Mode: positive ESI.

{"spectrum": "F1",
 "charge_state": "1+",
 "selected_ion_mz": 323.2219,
 "msms": [[123.0444, 100, "C7H7O2+"], [305.2113, 45, "C19H29O3+ (H2O lost)"], [306.2148, 11], [95.0856, 9, "C7H11+"], [81.0701, 8, "C6H9+"], [124.0478, 8], [163.0755, 6, "C10H11O2+"], [69.0702, 6, "C5H9+"], [107.0858, 5, "C8H11+"], [275.2009, 5, "C18H27O2+ (CH4O2 lost)"]]}
Ion formula C19H31O4+; adduct and structure open. Estimated probability 1.00. Observed at 4.9 min.

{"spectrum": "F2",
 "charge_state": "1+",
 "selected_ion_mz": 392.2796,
 "msms": [[85.0285, 100, "C4H5O2+"], [293.2113, 65, "C18H29O3+ (C5H9NO lost)"], [275.2007, 60, "C18H27O2+"], [325.2375, 30, "C19H33O4+ (C4H5N lost)"], [81.0701, 25, "C6H9+"], [95.0856, 23, "C7H11+"], [121.1015, 22], [307.2270, 21, "C19H31O3+ (C4H7NO lost)"], [133.1016, 18, "C10H13+"], [109.1014, 18, "C8H13+"]]}
Best ion formula, uncertain: C23H38NO4+. Estimated probability 0.77. Observed at 4.9 min.

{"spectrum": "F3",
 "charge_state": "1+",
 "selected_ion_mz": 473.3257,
 "msms": [[177.1642, 100, "C13H21+"], [95.0856, 42, "C7H11+"], [121.1015, 36], [109.1014, 32, "C8H13+"], [149.1328, 31, "C11H17+"], [81.0701, 31, "C6H9+"], [107.0857, 27, "C8H11+"], [80.9481, 26], [135.1173, 24, "C10H15+"], [133.1016, 22, "C10H13+"]]}
Level 3: related to the [M+H]+ ion of Enoxolone, CC1(C(=O)O)CCC2(C)CCC3(C)C(=C2C1)CC(=O)C1C2(C)CCC(O)C(C)(C)C2CCC13C, with +O -CH2 (+1.9793 Da). That gives C29H44O5 ([M+H]+). The scaffold is a hypothesis. Observed at 4.9 min.

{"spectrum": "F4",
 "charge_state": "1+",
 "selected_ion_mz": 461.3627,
 "msms": [[95.0856, 100, "C7H11+"], [177.1642, 87, "C13H21+"], [121.1015, 78], [159.1170, 78, "C12H15+"], [133.1017, 71, "C10H13+"], [189.1644, 70, "C14H21+"], [97.0649, 70, "C6H9O+"], [367.2999, 69], [81.0701, 68, "C6H9+"], [119.0859, 67, "C9H11+"]]}
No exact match. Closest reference: Panaxatriol, CC1(C)CCCC(C)(C2CCC3(C)C2C(O)CC2C4(C)CCC(O)C(C)(C)C4C(O)CC23C)O1 ([M+H-H2O]+ 459.3833), shifted by +1.9793 (+O -CH2). That gives C29H49O4+. The link is tentative. Observed at 4.9 min.

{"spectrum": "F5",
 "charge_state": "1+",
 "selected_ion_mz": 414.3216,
 "msms": [[414.3219, 100, "C23H44NO5+ precursor"], [95.0857, 70, "C7H11+"], [109.1015, 44, "C8H13+"], [357.2792, 43], [81.0701, 41, "C6H9+"], [97.1014, 26, "C7H13+"], [119.0859, 25, "C9H11+"], [123.1172, 25, "C9H15+"], [60.0813, 24, "C3H10N+"], [85.0286, 21, "C4H5O2+"]]}
Ion formula C23H44NO5+; adduct and structure open. Estimated probability 0.91. Observed at 4.9 min.

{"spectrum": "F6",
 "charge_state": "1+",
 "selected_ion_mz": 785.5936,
 "msms": [[357.2792, 100, "C24H37O2+"], [358.2825, 27], [339.2685, 13, "C24H35O+"], [215.1797, 9, "C16H23+"], [135.1173, 8, "C10H15+"], [81.0701, 6, "C6H9+"], [161.1326, 6, "C12H17+"], [195.1387, 6, "C12H19O2+"], [221.1538, 6, "C14H21O2+"], [149.1328, 6, "C11H17+"]]}
Ion formula C48H81O8+; adduct and structure open. Estimated probability 1.00. Observed at 4.9 min.
Possible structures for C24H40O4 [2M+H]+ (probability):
Deoxycholic acid, CC(CCC(=O)O)C1CCC2C3CCC4CC(O)CCC4(C)C3CC(O)C12C 0.30
ChenoDeoxyCholic acid, CC(CCC(=O)O)C1CCC2C3C(O)CC4CC(O)CCC4(C)C3CCC12C 0.13
Hyodeoxycholic acid, CC(CCC(=O)O)C1CCC2C3CC(O)C4CC(O)CCC4(C)C3CCC12C 0.05
CC(CCC(=O)O)C1CCC2C3CCC4CC(O)CCC4(C)C3C(O)CC12C 0.04
1beta,3alpha-Dihydroxy-5beta-cholan-24-oic Acid, CC(CCC(=O)O)C1CCC2C3CCC4CC(O)CC(O)C4(C)C3CCC12C 0.03
not listed 0.45

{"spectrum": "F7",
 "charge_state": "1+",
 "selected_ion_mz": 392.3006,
 "msms": [[275.2008, 100, "C18H27O2+"], [293.2114, 99, "C18H29O3+ (C2H13NO3 lost)"], [325.2376, 49, "C19H33O4+ (CH9NO2 lost)"], [85.0286, 49, "C4H5O2+"], [357.2794, 38], [95.0856, 36, "C7H11+"], [307.2270, 34, "C19H31O3+ (CH11NO3 lost)"], [81.0701, 33, "C6H9+"], [121.1016, 30], [109.1015, 29, "C8H13+"]]}
C20H42NO6+; most likely C20H38O6 as [M+NH4]+. No structure assigned. Estimated probability 0.98. Observed at 4.9 min.
Possible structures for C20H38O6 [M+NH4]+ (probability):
Dimethyl (+/-)-phloionate, COC(=O)CCCCCCCC(O)C(O)CCCCCCCC(=O)OC 0.20
not listed 0.80

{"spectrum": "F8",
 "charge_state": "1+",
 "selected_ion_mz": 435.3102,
 "msms": [[91.0543, 100, "C7H7+"], [131.0861, 90, "C10H11+"], [93.0701, 89, "C7H9+"], [81.0701, 82, "C6H9+"], [67.0546, 69, "C5H7+"], [105.0701, 68, "C8H9+"], [79.0545, 67, "C6H7+"], [119.0859, 66, "C9H11+"], [95.0857, 65, "C7H11+"], [145.1016, 61, "C11H13+"]]}
Best ion formula, uncertain: C26H43O5+. Estimated probability 0.79. Observed at 5.0 min.

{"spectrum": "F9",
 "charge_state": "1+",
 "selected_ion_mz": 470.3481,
 "msms": [[85.0285, 100, "C4H5O2+"], [470.3481, 72, "C26H48NO6+ precursor"], [60.0812, 29, "C3H10N+"], [121.1015, 24], [277.2164, 21, "C18H29O2+"], [135.1172, 16, "C10H15+"], [81.0701, 11, "C6H9+"], [95.0856, 9, "C7H11+"], [144.1023, 9, "C7H14NO2+"], [379.2480, 8]]}
Fragments are those of a acylcarnitine. Mass fits CAR 19:2;O2, C26H47NO6, as [M+H]+. The places of the oxygens and of any double bond are not determined. Observed at 5.0 min.

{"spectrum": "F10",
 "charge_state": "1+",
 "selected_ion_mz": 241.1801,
 "msms": [[71.0495, 100, "C4H7O+"], [81.0701, 33, "C6H9+"], [95.0857, 24, "C7H11+"], [159.1170, 24, "C12H15+ (C2H10O3 lost)"], [93.0700, 23, "C7H9+"], [135.1173, 17, "C10H15+"], [67.0546, 16, "C5H7+"], [149.1328, 12, "C11H17+ (C3H8O3 lost)"], [177.1279, 11, "C12H17O+ (C2H8O2 lost)"], [133.1016, 10]]}
Ion formula C14H25O3+; adduct and structure open. Estimated probability 0.99. Observed at 5.0 min.

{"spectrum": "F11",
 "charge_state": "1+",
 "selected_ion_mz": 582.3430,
 "msms": [[192.0661, 100, "C10H10NO3+"], [146.0605, 99, "C9H8NO+"], [174.0554, 57, "C10H8NO2+"], [355.2635, 27, "C24H35O2+"], [193.0697, 12], [147.0637, 9], [356.2667, 7], [104.1071, 7, "C5H14NO+"], [175.0587, 6], [145.1015, 2]]}
C34H48NO7+; most likely C34H47NO7 as [M+H]+. No structure assigned. Estimated probability 0.96. Observed at 5.0 min.
Possible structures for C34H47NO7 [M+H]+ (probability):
CC(CCC(=O)O)C1CCC2C3C(O)CC4CC(OC(=O)CC5C(=O)Nc6ccccc65)CCC4(C)C3CC(O)C12C (in silico) 0.17
not listed 0.83

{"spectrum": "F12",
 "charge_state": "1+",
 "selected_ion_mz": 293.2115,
 "msms": [[293.2113, 100, "C18H29O3+ precursor"], [81.0701, 36, "C6H9+"], [95.0856, 34, "C7H11+"], [67.0546, 24, "C5H7+"], [109.1015, 20, "C8H13+"], [121.1015, 14], [137.0602, 14, "C8H9O2+"], [277.2164, 13], [151.1120, 12, "C10H15O+"], [107.0857, 12, "C8H11+"]]}
Ion formula C18H29O3+; adduct and structure open. Class: Fatty Acyls. Estimated probability 1.00. Observed at 5.0 min.

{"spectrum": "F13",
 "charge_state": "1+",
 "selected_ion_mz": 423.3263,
 "msms": [[95.0856, 100, "C7H11+"], [145.1016, 90, "C11H13+"], [121.1015, 75], [177.1642, 68, "C13H21+"], [109.1014, 64, "C8H13+"], [173.1329, 64, "C13H17+"], [187.1487, 63, "C14H19+"], [201.1645, 59, "C15H21+"], [107.0857, 58, "C8H11+"], [119.0859, 52, "C9H11+"]]}
Ion formula C29H43O2+; adduct and structure open. Estimated probability 0.92. Observed at 5.0 min.

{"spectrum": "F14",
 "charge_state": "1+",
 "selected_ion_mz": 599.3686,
 "msms": [[192.0661, 100, "C10H10NO3+"], [146.0605, 60, "C9H8NO+"], [174.0554, 42, "C10H8NO2+"], [355.2635, 27, "C24H35O2+"], [193.0697, 11], [356.2668, 8], [147.0638, 5], [175.0588, 4]]}
C34H51N2O7+; most likely C34H47NO7 as [M+NH4]+. No structure assigned. Estimated probability 0.97. Observed at 5.0 min.
Possible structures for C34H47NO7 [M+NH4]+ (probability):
CC(CCC(=O)O)C1CCC2C3C(O)CC4CC(OC(=O)CC5C(=O)Nc6ccccc65)CCC4(C)C3CC(O)C12C (in silico) 0.15
not listed 0.85

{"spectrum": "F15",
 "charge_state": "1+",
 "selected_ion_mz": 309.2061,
 "msms": [[123.0444, 100, "C7H7O2+"], [277.1801, 77, "C17H25O3+ (CH4O lost)"], [137.0603, 57, "C8H9O2+"], [81.0701, 35, "C6H9+"], [95.0856, 30, "C7H11+"], [67.0546, 22, "C5H7+"], [109.1015, 21, "C8H13+"], [293.2113, 21], [69.0702, 20, "C5H9+"], [93.0700, 17, "C7H9+"]]}
Ion formula C18H29O4+; adduct and structure open. Estimated probability 0.99. Observed at 5.0 min.

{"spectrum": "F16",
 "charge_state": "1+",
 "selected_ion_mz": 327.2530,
 "msms": [[277.2164, 100, "C18H29O2+ (CH6O2 lost)"], [81.0701, 76, "C6H9+"], [125.0965, 73, "C8H13O+"], [295.2270, 71, "C18H31O3+ (CH4O lost)"], [95.0856, 70, "C7H11+"], [109.1014, 63, "C8H13+"], [121.1015, 58], [67.0546, 58, "C5H7+"], [93.0700, 53, "C7H9+"], [135.1173, 52, "C10H15+"]]}
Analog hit: FA 18:1;O methyl ester | [M+H-H2O]+ | delta +31.9898 | +O2. That gives C19H35O4+. Reads as two more oxygens. Treat the relationship as a lead only. Observed at 5.0 min.

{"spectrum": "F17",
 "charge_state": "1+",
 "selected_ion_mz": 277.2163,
 "msms": [[93.0700, 100, "C7H9+"], [135.1173, 78, "C10H15+"], [81.0701, 75, "C6H9+"], [277.2165, 74, "C18H29O2+ precursor"], [121.1015, 73], [107.0858, 62, "C8H11+"], [165.0549, 60], [95.0856, 60, "C7H11+"], [79.0545, 56, "C6H7+"], [67.0546, 54, "C5H7+"]]}
Formula only (level 4): ion C18H29O2+; adduct uncertain. May be an in-source fragment of F16. Observed at 5.0 min.

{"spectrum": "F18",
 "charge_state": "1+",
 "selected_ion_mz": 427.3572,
 "msms": [[95.0856, 100, "C7H11+"], [109.1014, 77, "C8H13+"], [119.0859, 73, "C9H11+"], [107.0857, 69, "C8H11+"], [121.1015, 65], [201.1645, 63, "C15H21+"], [161.1326, 58, "C12H17+"], [81.0701, 57, "C6H9+"], [175.1485, 52, "C13H19+"], [219.1745, 49, "C15H23O+"]]}
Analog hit: a known compound | CC(=CCCC(C)C1CCC2(C)C3=CCC4C(C)(C)C(=O)CCC4(C)C3CCC12C)C(=O)O | [M+H]+ | delta -27.9949 | -CO. So [M+H]+ of C29H46O2. Treat the relationship as a lead only. Observed at 5.1 min.

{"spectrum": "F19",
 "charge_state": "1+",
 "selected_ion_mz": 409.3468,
 "msms": [[95.0857, 100, "C7H11+"], [109.1015, 82, "C8H13+"], [81.0701, 62, "C6H9+"], [121.1015, 58], [107.0858, 56, "C8H11+"], [409.3463, 52, "C29H45O+ precursor"], [119.0859, 50, "C9H11+"], [135.1173, 42, "C10H15+"], [133.1017, 37, "C10H13+"], [159.1170, 36, "C12H15+"]]}
Formula only (level 4): ion C29H45O+; adduct uncertain. Observed at 5.1 min.

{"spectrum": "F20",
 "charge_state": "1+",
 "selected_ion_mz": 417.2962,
 "msms": [[145.0612, 100, "C5H9N2O3+"], [106.0501, 56, "C3H8NO3+"], [312.2537, 22, "C18H34NO3+"], [237.2215, 19, "C16H29O+"], [60.0449, 15, "C2H6NO+"], [116.0346, 14, "C4H6NO3+"], [399.2859, 13, "C21H39N2O5+ (H2O lost)"], [266.2481, 10, "C17H32NO+"], [81.0701, 9, "C6H9+"], [95.0857, 9, "C7H11+"]]}
C21H41N2O6+; most likely C21H40N2O6 as [M+H]+. No structure assigned. Estimated probability 0.98. Observed at 5.1 min.
Possible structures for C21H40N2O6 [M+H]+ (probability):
CCCCCCCCCCCCCC(O)CC(=O)NCC(=O)NC(CO)C(=O)O (in silico) 0.15
CC(C)CCCCCCCCCCC(O)CC(=O)NCC(=O)NC(CO)C(=O)O (in silico) 0.06
not listed 0.79

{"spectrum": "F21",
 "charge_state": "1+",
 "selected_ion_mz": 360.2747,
 "msms": [[293.2114, 100, "C18H29O3+ (CH9NO2 lost)"], [95.0857, 83, "C7H11+"], [81.0701, 77, "C6H9+"], [275.2008, 71, "C18H27O2+ (CH11NO3 lost)"], [121.1016, 68], [109.1015, 62, "C8H13+"], [67.0546, 56, "C5H7+"], [107.0858, 49, "C8H11+"], [137.0603, 46, "C8H9O2+"], [133.1017, 45, "C10H13+"]]}
Ion formula C19H38NO5+; adduct and structure open. Class: Fatty Acyls. Estimated probability 1.00. Observed at 5.1 min.

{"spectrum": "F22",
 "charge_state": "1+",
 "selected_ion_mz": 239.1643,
 "msms": [[239.1644, 100, "C14H23O3+ precursor"], [109.1015, 15, "C8H13+"], [69.0703, 11, "C5H9+"], [221.1539, 8, "C14H21O2+ (H2O lost)"], [95.0856, 7, "C7H11+"], [81.0701, 7, "C6H9+"], [83.0858, 4, "C6H11+"], [153.0914, 4, "C9H13O2+ (C5H10O lost)"], [67.0546, 4, "C5H7+"], [123.1172, 4, "C9H15+"]]}
Ion formula C14H23O3+; adduct and structure open. Estimated probability 1.00. Observed at 5.1 min.

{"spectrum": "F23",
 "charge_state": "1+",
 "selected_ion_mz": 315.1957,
 "msms": [[187.1123, 100, "C13H15O+"], [315.1957, 47, "C20H27O3+ precursor"], [188.1156, 15], [199.1124, 9, "C14H15O+"], [269.1902, 7, "C19H25O+ (CH2O2 lost)"], [227.1432, 6, "C16H19O+ (C4H8O2 lost)"], [213.1279, 5, "C15H17O+"], [147.0808, 4, "C10H11O+"], [171.0807, 3, "C12H11O+"], [145.0652, 3, "C10H9O+"]]}
[M+H]+ of 1,4a-dimethyl-9-oxo-7-propan-2-yl-3,4,10,10a-tetrahydro-2H-phenanthrene-1-carboxylic acid (C20H26O3); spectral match. CC(C)c1ccc2c(c1)C(=O)CC1C(C)(C(=O)O)CCCC21C Stereochemistry is not determined. Observed at 5.1 min.

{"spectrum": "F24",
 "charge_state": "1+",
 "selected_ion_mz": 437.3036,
 "msms": [[95.0856, 100, "C7H11+"], [119.0859, 90, "C9H11+"], [121.1015, 76], [145.1016, 75, "C11H13+"], [107.0857, 74, "C8H11+"], [133.1017, 73, "C10H13+"], [159.1170, 73, "C12H15+"], [81.0701, 72, "C6H9+"], [109.1014, 68, "C8H13+"], [93.0700, 63, "C7H9+"]]}
Level 3: related to the [M+H-H2O]+ ion of enoxolone, CC1(C(=O)O)CCC2(C)CCC3(C)C(=CC(=O)C4C5(C)CCC(O)C(C)(C)C5CCC43C)C2C1, with -CH4 (-16.0313 Da). That gives C29H41O3+. Treat the relationship as a lead only. Observed at 5.1 min.

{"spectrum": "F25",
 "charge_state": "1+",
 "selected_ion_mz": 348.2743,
 "msms": [[249.1852, 100, "C16H25O2+ (C2H13NO3 lost)"], [281.2115, 58, "C17H29O3+ (CH9NO2 lost)"], [121.1016, 27], [250.1885, 20], [231.1746, 14, "C16H23O+"], [135.1173, 13, "C10H15+"], [213.1644, 13], [282.2149, 12], [93.0700, 12, "C7H9+"], [107.0858, 11, "C8H11+"]]}
C18H38NO5+; most likely C18H34O5 as [M+NH4]+. No structure assigned. Class: Fatty Acyls. Estimated probability 0.96. Observed at 5.1 min.
Possible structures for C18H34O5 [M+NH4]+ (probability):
COC(=O)CCCCCCCC(O)CCCCCCC(=O)OC (in silico) 0.11
COC(=O)CCCCCCCCC(O)CCCCCC(=O)OC (in silico) 0.03
not listed 0.86

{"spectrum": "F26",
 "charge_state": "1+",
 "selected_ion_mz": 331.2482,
 "msms": [[249.1852, 100], [95.0856, 85, "C7H11+"], [81.0701, 79, "C6H9+"], [69.0702, 78, "C5H9+"], [83.0857, 75, "C6H11+"], [121.1015, 73], [97.1014, 73, "C7H13+"], [109.1015, 58, "C8H13+"], [263.2372, 55], [245.2266, 54]]}
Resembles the [M+CH3OH+H]+ spectrum of Nephromopsic acid (CCCCCCCCCCCCCC1OC(=O)C(C)C1C(=O)O, m/z 359.2792); the precursor differs by -C2H4. Likely C17H30O4, observed as [M+CH3OH+H]+. Treat the relationship as a lead only. Observed at 5.1 min.

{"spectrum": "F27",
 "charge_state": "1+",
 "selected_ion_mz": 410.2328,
 "msms": [[364.2275, 100, "C24H30NO2+ (CH2O2 lost)"], [189.1280, 73, "C13H17O+"], [149.0965, 61, "C10H13O+"], [392.2225, 52, "C25H30NO3+ (H2O lost)"], [170.1179, 30, "C9H16NO2+"], [365.2308, 28], [175.1123, 25, "C12H15O+"], [229.1590, 23, "C16H21O+"], [95.0857, 19, "C7H11+"], [81.0701, 15, "C6H9+"]]}
Ion formula C25H32NO4+; adduct and structure open. Estimated probability 0.98. Observed at 5.1 min.

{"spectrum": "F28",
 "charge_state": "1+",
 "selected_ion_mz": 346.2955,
 "msms": [[81.0700, 100, "C6H9+"], [95.0856, 96, "C7H11+"], [109.1014, 68, "C8H13+"], [67.0546, 53, "C5H7+"], [279.2320, 46, "C18H31O2+ (CH9NO2 lost)"], [123.1171, 41, "C9H15+"], [121.1015, 31], [261.2214, 26, "C18H29O+ (CH11NO3 lost)"], [135.1172, 22, "C10H15+"], [161.1325, 20, "C12H17+"]]}
C19H40NO4+; most likely C19H36O4 as [M+NH4]+. No structure assigned. Estimated probability 0.94. Observed at 5.1 min.

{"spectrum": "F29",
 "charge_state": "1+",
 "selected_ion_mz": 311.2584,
 "msms": [[81.0701, 100, "C6H9+"], [95.0856, 99, "C7H11+"], [109.1014, 55, "C8H13+"], [67.0546, 54, "C5H7+"], [121.1015, 31], [123.1171, 27, "C9H15+"], [135.1172, 23, "C10H15+"], [69.0702, 22, "C5H9+"], [83.0857, 21, "C6H11+"], [93.0700, 20, "C7H9+"]]}
Ion formula C19H35O3+; adduct and structure open. Class: Fatty Acyls. Estimated probability 1.00. Observed at 5.1 min.

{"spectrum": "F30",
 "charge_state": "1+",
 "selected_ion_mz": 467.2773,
 "msms": [[155.0107, 100, "C3H8O5P+"], [98.9843, 59, "H4O4P+"], [173.0214, 26, "C3H10O6P+"], [95.0856, 12, "C7H11+"], [229.0474, 12, "C6H14O7P+"], [81.0701, 11, "C6H9+"], [109.1015, 7, "C8H13+"], [83.0857, 6, "C6H11+"], [67.0546, 6, "C5H7+"], [69.0702, 5, "C5H9+"]]}
Ion formula C22H44O8P+; adduct and structure open. Estimated probability 0.99. Observed at 5.1 min.

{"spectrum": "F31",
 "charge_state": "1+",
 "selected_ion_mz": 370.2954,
 "msms": [[370.2956, 100, "C21H40NO4+ precursor"], [70.0655, 46, "C4H8N+"], [60.0449, 27, "C2H6NO+"], [95.0856, 24, "C7H11+"], [81.0701, 22, "C6H9+"], [328.2849, 17, "C19H38NO3+ (C2H2O lost)"], [109.1015, 12, "C8H13+"], [67.0546, 10, "C5H7+"], [121.1016, 8], [123.1172, 7, "C9H15+"]]}
Best ion formula, uncertain: C21H40NO4+. Estimated probability 0.57. Observed at 5.1 min.

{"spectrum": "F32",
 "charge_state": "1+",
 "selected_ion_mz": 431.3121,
 "msms": [[145.0612, 100, "C5H9N2O3+"], [106.0501, 52, "C3H8NO3+"], [308.1496, 49], [326.2693, 22, "C19H36NO3+"], [262.1440, 19], [298.2744, 18, "C18H36NO2+"], [413.3015, 18, "C22H41N2O5+ (H2O lost)"], [280.2637, 16, "C18H34NO+"], [60.0449, 15, "C2H6NO+"], [116.0346, 14, "C4H6NO3+"]]}
C22H43N2O6+; most likely C22H42N2O6 as [M+H]+. No structure assigned. Estimated probability 1.00. Observed at 5.2 min.
Possible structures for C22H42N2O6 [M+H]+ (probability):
N-3-hydroxy-13-methyl-hexadecanoyl glycyl-serine, CC(C)CCCCCCCCCCCC(O)CC(=O)NCC(=O)NC(CO)C(=O)O 0.23
CCCCCCCCCCCCCCC(O)CC(=O)NCC(=O)NC(CO)C(=O)O (in silico) 0.06
CCCC(C)CCCCCCCCCC(O)CC(=O)NCC(=O)NC(CO)C(=O)O 0.03
not listed 0.68

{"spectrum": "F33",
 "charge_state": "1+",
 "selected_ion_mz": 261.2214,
 "msms": [[261.2217, 100, "C18H29O+ precursor"], [121.1016, 50], [135.1174, 35, "C10H15+"], [243.2112, 33, "C18H27+ (H2O lost)"], [81.0701, 29, "C6H9+"], [95.0857, 27, "C7H11+"], [93.0700, 25, "C7H9+"], [161.1327, 24, "C12H17+"], [147.1173, 21, "C11H15+"], [107.0858, 19, "C8H11+"]]}
Ion formula C18H29O+; adduct and structure open. Estimated probability 1.00. Observed at 5.2 min.

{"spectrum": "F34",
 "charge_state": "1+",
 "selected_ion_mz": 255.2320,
 "msms": [[57.0704, 100, "C4H9+"], [69.0703, 94, "C5H9+"], [81.0701, 90, "C6H9+"], [95.0857, 86, "C7H11+"], [135.1174, 80, "C10H15+"], [83.0857, 79, "C6H11+"], [121.1016, 78], [97.1014, 75, "C7H13+"], [71.0859, 62, "C5H11+"], [219.2111, 61, "C16H27+ (2 H2O lost)"]]}
Ion formula C16H31O2+; adduct and structure open. Estimated probability 1.00. Observed at 5.2 min.

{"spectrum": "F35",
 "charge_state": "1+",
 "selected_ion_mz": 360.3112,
 "msms": [[95.0857, 100, "C7H11+"], [81.0701, 98, "C6H9+"], [109.1015, 87, "C8H13+"], [121.1016, 69], [93.0701, 66, "C7H9+"], [119.0860, 65, "C9H11+"], [91.0543, 60, "C7H7+"], [69.0703, 56, "C5H9+"], [107.0858, 55, "C8H11+"], [67.0547, 54, "C5H7+"]]}
Best ion formula, uncertain: C20H42NO4+. Estimated probability 0.90. Observed at 5.2 min.

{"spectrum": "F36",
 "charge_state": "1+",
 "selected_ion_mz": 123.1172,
 "msms": [[81.0701, 100, "C6H9+ (C3H6 lost)"], [79.0181, 43], [123.1172, 28, "C9H15+ precursor"], [88.0233, 20], [67.0546, 17, "C5H7+ (C4H8 lost)"], [56.9653, 14], [83.0606, 11], [96.0445, 10], [95.0857, 9, "C7H11+ (C2H4 lost)"], [82.0734, 7]]}
Ion formula C9H15+; adduct and structure open. Estimated probability 1.00. Observed at 5.2 min.

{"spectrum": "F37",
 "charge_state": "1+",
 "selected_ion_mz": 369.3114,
 "msms": [[70.0655, 100, "C4H8N+"], [351.3010, 17], [266.2482, 8], [352.3043, 4], [71.0688, 4], [95.0856, 3, "C7H11+"], [81.0701, 3, "C6H9+"], [294.2431, 3], [58.0656, 3], [86.0602, 2]]}
Level 3: C21H40N2O3 | [M+H]+ | FA 16:1 amide of ornithine or isomer. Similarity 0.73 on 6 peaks. Observed at 5.2 min.

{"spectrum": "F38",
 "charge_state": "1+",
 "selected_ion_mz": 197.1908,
 "msms": [[109.1015, 100, "C8H13+ (C5H12O lost)"], [123.1172, 99, "C9H15+ (C4H10O lost)"], [95.0856, 82, "C7H11+"], [81.0701, 58, "C6H9+"], [97.1013, 41, "C7H13+"], [83.0857, 30, "C6H11+"], [69.0703, 21, "C5H9+"], [179.1799, 19, "C13H23+ (H2O lost)"], [67.0546, 17, "C5H7+"], [55.0548, 12, "C4H7+"]]}
Ion formula C13H25O+; adduct and structure open. Estimated probability 0.92. Observed at 5.2 min.

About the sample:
Organism: Mus musculus
Mass spectrometer: Q-Exactive
Material: feces
Title: assorted dataset
Keywords: hypoxia atherosclerosis sleep apnea
